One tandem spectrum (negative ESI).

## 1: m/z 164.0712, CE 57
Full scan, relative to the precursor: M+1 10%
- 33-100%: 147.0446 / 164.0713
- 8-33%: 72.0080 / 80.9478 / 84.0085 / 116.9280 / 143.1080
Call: [M-H]- of C9H11NO2: Phenylalanine, NC(Cc1ccccc1)C(=O)O, or an isomer much like it. Likely class: Carboxylic acids and derivatives. (p = 0.93). Observed at 22 s.
Peaks: 164.0713 precursor; 147.0446 C9H7O2- loss of NH3; 84.0085 C3H2NO2- loss of C6H8; 72.0080 C2H2NO2- loss of C7H8
Ranked candidates for C9H11NO2 [M-H]-: 49% Phenylalanine, NC(Cc1ccccc1)C(=O)O; 51% other

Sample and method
Mass spectrometer: Thermo Q Exactive HF hybrid Orbitrap
Preparation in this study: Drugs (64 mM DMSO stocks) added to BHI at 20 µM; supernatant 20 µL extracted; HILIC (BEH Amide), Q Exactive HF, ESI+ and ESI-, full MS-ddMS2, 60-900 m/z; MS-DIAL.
Treatment: Memantinehydrochloride
Medium: Brain Heart Infusion
Material: bacterial growth medium
Run type: medium control
Dose: 20 µM
Study: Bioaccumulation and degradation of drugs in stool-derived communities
